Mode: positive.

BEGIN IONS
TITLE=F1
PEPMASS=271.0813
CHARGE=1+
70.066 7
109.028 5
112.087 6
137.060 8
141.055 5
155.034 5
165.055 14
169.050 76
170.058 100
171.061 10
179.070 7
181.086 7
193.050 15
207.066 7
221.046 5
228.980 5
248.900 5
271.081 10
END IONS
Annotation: Best ion formula, uncertain: C12H15O7+. Observed at 0.5 min.
Peaks:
  109.028: C6H5O2+
  137.060: C8H9O2+
  141.055: C7H9O3+
  155.034: C7H7O4+
  165.055: C9H9O3+
  169.050: C8H9O4+
  170.058: C8H10O4+•
  179.070: C10H11O3+ loss of C2H4O4
  181.086: C10H13O3+ loss of C2H2O4
  193.050: C10H9O4+ loss of C2H6O3
  207.066: C11H11O4+ loss of CH2O2 + H2O
  221.046: C11H9O5+ loss of CH6O2
  271.081: C12H15O7+ (precursor)

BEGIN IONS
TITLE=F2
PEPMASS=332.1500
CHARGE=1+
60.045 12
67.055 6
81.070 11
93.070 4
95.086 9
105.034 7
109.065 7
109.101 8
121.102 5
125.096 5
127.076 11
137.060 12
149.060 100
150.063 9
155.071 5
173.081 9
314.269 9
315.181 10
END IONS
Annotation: Likely formula C18H18O5 ([M+NH4]+, ion C18H22NO5+). Observed at 3.0 min.
Peaks:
  67.055: C5H7+
  81.070: C6H9+
  93.070: C7H9+
  95.086: C7H11+
  105.034: C7H5O+
  109.065: C7H9O+
  109.101: C8H13+
  121.102: C9H13+
  125.096: C8H13O+
  127.076: C7H11O2+
  137.060: C8H9O2+
  149.060: C9H9O2+
  155.071: C8H11O3+
  173.081: C8H13O4+
Structure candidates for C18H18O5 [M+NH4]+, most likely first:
  35% Diethylene glycol dibenzoate, O=C(OCCOCCOC(=O)c1ccccc1)c1ccccc1
  65% something else

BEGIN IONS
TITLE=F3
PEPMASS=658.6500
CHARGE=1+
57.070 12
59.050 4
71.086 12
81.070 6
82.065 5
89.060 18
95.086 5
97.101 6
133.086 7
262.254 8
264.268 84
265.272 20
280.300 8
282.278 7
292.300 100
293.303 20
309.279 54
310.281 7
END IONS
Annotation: Fragments are those of a ceramide. Mass fits Cer 44:2;O2, C44H85NO3, as [M+H-H2O]+. Observed at 6.0 min.
Peaks:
  57.070: C4H9+
  59.050: C3H7O+
  71.086: C5H11+
  81.070: C6H9+
  82.065: C5H8N+
  95.086: C7H11+
  97.101: C7H13+
  262.254: C18H32N+
  264.268: C18H34N+
  280.300: C19H38N+
  282.278: C18H36NO+
  292.300: C20H38N+
  309.279: C20H37O2+

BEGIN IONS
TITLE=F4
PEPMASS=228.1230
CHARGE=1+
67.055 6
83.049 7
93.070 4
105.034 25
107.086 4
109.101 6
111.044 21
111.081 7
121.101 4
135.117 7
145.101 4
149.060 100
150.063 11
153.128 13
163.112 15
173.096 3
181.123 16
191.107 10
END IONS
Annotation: Likely formula C11H14O4 ([M+NH4]+, ion C11H18NO4+). Observed at 2.5 min.
Peaks:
  67.055: C5H7+
  83.049: C5H7O+
  105.034: C7H5O+
  107.086: C8H11+
  109.101: C8H13+
  111.044: C6H7O2+
  111.081: C7H11O+
  135.117: C10H15+ loss of CH3NO4
  149.060: C9H9O2+ loss of C2H9NO2
  153.128: C10H17O+ loss of CHNO3
Structure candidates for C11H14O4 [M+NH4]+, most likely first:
  44% 2-(2-Hydroxyethoxy)ethyl benzoate, O=C(OCCOCCO)c1ccccc1
  56% something else

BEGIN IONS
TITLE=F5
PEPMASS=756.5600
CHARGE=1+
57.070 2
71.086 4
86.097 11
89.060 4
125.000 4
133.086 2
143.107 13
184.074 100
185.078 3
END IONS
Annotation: Likely formula C42H78NO8P ([M+H]+, ion C42H79NO8P+). Observed at 5.5 min.
Peaks:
  86.097: C5H12N+
  125.000: C2H6O4P+
  143.107: C8H15O2+
  184.074: C5H15NO4P+

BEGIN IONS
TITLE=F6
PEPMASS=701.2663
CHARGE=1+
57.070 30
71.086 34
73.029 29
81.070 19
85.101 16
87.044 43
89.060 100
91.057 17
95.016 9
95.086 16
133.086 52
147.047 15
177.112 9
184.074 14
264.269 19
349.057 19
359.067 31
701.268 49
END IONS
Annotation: Formula only (level 4): ion C24H49N2O19S+; adduct uncertain. Observed at 5.2 min.
Peaks:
  57.070: C4H9+
  71.086: C5H11+
  73.029: C3H5O2+
  81.070: C6H9+
  85.101: C6H13+
  87.044: C4H7O2+
  89.060: C4H9O2+
  91.057: C4H11S+
  95.016: C2H7O2S+
  95.086: C7H11+
  133.086: C6H13O3+
  147.047: C6H11O2S+
  177.112: C8H17O4+
  184.074: C9H12O4+•
  264.269: C18H34N+
  701.268: C24H49N2O19S+ (precursor)

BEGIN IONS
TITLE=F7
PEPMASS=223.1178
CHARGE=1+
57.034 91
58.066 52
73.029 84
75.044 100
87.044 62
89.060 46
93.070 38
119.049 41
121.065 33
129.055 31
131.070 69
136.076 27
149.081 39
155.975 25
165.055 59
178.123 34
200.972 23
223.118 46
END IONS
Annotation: Likely formula C9H18O6 ([M+H]+, ion C9H19O6+). Observed at 0.4 min.
Peaks:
  57.034: C3H5O+
  73.029: C3H5O2+
  75.044: C3H7O2+
  87.044: C4H7O2+
  89.060: C4H9O2+
  93.070: C7H9+
  119.049: C8H7O+
  121.065: C8H9O+
  129.055: C6H9O3+ loss of C3H10O3
  131.070: C6H11O3+ loss of C3H8O3
  149.081: C6H13O4+ loss of C3H6O2
  223.118: C9H19O6+ (precursor)

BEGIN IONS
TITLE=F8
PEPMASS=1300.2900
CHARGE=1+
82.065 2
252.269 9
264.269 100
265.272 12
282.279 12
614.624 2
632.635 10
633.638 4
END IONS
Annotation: Ion formula C84H167N2O6+; adduct and structure open. Observed at 6.2 min.
Peaks:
  252.269: C17H34N+
  264.269: C18H34N+
  282.279: C18H36NO+

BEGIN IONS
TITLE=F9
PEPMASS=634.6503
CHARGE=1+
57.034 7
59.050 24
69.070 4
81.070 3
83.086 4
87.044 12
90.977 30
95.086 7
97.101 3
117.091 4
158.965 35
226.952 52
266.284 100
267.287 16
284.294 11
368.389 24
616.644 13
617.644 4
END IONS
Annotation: Ion formula C42H84NO2+; adduct and structure open. Observed at 7.6 min.
Peaks:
  57.034: C3H5O+
  59.050: C3H7O+
  69.070: C5H9+
  87.044: C4H7O2+
  95.086: C7H11+
  117.091: C6H13O2+
  266.284: C18H36N+
  284.294: C18H38NO+
  368.389: C24H50NO+

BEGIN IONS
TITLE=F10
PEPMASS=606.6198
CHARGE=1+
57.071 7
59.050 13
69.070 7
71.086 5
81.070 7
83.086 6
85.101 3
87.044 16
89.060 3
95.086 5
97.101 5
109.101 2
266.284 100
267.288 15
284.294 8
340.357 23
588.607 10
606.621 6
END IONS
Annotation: Ion formula C40H80NO2+; adduct and structure open. Observed at 5.8 min.
Peaks:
  57.071: C4H9+
  59.050: C3H7O+
  69.070: C5H9+
  71.086: C5H11+
  81.070: C6H9+
  83.086: C6H11+
  87.044: C4H7O2+
  95.086: C7H11+
  97.101: C7H13+
  266.284: C18H36N+
  284.294: C18H38NO+
  340.357: C22H46NO+
  588.607: C40H78NO+ loss of H2O
  606.621: C40H80NO2+ (precursor)

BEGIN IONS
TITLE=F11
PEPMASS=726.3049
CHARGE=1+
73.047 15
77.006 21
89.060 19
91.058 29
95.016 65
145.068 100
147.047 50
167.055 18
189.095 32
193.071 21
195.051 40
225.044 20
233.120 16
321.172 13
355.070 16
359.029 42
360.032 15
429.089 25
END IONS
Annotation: Precursor ion composition C30H53N3O13PS+; no structure assigned. Observed at 5.6 min.
Peaks:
  77.006: C2H5OS+
  89.060: C4H9O2+
  91.058: C4H11S+
  95.016: C2H7O2S+
  145.068: C7H13OS+
  147.047: C6H11O2S+
  167.055: C5H11O6+
  189.095: C9H17O2S+
  193.071: C7H13O6+
  195.051: C6H11O7+
  429.089: C13H22N2O12P+

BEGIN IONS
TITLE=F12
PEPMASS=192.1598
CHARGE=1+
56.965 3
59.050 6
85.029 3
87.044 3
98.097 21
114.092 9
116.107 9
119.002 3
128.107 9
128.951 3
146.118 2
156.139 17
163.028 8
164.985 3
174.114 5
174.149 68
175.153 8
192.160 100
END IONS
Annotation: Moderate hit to Triisopropanolamine, CC(O)CN(CC(C)O)CC(C)O; C9H21NO3 as [M+H]+. The formula is firmer than the structure. Observed at 0.4 min.
Peaks:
  59.050: C3H7O+
  98.097: C6H12N+ loss of C3H10O3
  114.092: C6H12NO+ loss of C3H10O2
  116.107: C6H14NO+ loss of C3H8O2
  156.139: C9H18NO+ loss of 2 H2O
  174.149: C9H20NO2+ loss of H2O
  192.160: C9H22NO3+ (precursor)

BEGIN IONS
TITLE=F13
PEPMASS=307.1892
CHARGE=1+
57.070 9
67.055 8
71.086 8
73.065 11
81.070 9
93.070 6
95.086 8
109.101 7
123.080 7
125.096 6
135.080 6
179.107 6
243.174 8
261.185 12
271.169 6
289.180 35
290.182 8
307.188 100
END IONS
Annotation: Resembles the [M+H-2H2O]+ spectrum of FA 18:2;O3 (m/z 293.2111); the precursor differs by +O -H2. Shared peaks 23, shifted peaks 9. Ion formula C18H27O4+. The formula is firmer than the structure. Observed at 3.6 min.
Peaks:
  67.055: C5H7+
  81.070: C6H9+
  93.070: C7H9+
  95.086: C7H11+
  109.101: C8H13+
  123.080: C8H11O+
  125.096: C8H13O+
  135.080: C9H11O+
  243.174: C17H23O+ loss of CH2O2 + H2O
  261.185: C17H25O2+ loss of CH2O2
  271.169: C18H23O2+ loss of 2 H2O
  289.180: C18H25O3+ loss of H2O
  307.188: C18H27O4+ (precursor)

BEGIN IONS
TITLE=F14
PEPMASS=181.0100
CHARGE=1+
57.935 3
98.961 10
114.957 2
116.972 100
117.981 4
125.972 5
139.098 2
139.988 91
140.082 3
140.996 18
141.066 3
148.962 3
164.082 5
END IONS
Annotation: Unassigned. Observed at 6.2 min.

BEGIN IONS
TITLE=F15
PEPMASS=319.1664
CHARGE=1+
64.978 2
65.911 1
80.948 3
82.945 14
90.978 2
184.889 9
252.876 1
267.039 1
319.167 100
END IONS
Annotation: No annotation. Observed at 7.4 min.

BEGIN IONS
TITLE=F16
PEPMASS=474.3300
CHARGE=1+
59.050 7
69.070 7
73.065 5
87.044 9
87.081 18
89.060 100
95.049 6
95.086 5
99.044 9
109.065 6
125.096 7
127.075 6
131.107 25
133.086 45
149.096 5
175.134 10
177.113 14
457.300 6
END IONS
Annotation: Likely formula C21H44O10 ([M+NH4]+, ion C21H48NO10+). Observed at 2.5 min.
Peaks:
  59.050: C3H7O+
  69.070: C5H9+
  73.065: C4H9O+
  87.044: C4H7O2+
  87.081: C5H11O+
  89.060: C4H9O2+
  95.049: C6H7O+
  95.086: C7H11+
  99.044: C5H7O2+
  109.065: C7H9O+
  125.096: C8H13O+
  127.075: C7H11O2+
  131.107: C7H15O2+
  133.086: C6H13O3+
  149.096: C10H13O+
  175.134: C9H19O3+
  177.113: C8H17O4+
  457.300: C21H45O10+ loss of NH3
Structure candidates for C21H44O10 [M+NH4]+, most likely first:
  44% CCCOCCOCCOCCOCCOCCOCCOCCOCCOCCO
  14% CC(C)OCCOCCOCCOCCOCCOCCOCCOCCOCCO
  4% CC(C)C(O)COCCOCCOCCOCCOCCOCCOCCOCCO
  38% something else

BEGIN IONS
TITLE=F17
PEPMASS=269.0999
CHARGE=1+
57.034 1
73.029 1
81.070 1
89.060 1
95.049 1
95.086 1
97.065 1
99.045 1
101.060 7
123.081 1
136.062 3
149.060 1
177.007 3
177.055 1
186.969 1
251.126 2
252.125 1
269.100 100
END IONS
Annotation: Ion formula C11H18NaO6+; adduct and structure open. This ion alone may not settle the call. Observed at 1.5 min.
Peaks:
  57.034: C3H5O+
  73.029: C3H5O2+
  81.070: C6H9+
  89.060: C4H9O2+
  95.049: C6H7O+
  95.086: C7H11+
  97.065: C6H9O+
  99.045: C5H7O2+
  101.060: C5H9O2+
  123.081: C8H11O+
  149.060: C9H9O2+
  177.055: C10H9O3+ loss of CH9NaO3
  269.100: C11H18NaO6+ (precursor)

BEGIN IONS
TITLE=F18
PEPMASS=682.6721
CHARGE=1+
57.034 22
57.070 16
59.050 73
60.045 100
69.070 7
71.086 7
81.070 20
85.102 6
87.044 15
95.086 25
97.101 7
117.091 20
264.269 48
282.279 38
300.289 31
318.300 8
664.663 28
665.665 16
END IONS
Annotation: Likely formula C43H87NO4 ([M+H]+, ion C43H88NO4+). Observed at 6.2 min.
Peaks:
  57.034: C3H5O+
  57.070: C4H9+
  59.050: C3H7O+
  60.045: C2H6NO+
  69.070: C5H9+
  71.086: C5H11+
  81.070: C6H9+
  85.102: C6H13+
  87.044: C4H7O2+
  95.086: C7H11+
  97.101: C7H13+
  117.091: C6H13O2+
  264.269: C18H34N+
  282.279: C18H36NO+
  300.289: C18H38NO2+
  318.300: C18H40NO3+
  664.663: C43H86NO3+ loss of H2O

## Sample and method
Source: Homo sapiens
MS platform: Q Exactive
This injection: extract: ethanol-water (9:1); time: day 8; material: feces; method: C18 reverse phase, positive ESI, Q Exactive
Tags: SEED, untargeted metabolomics, fecal
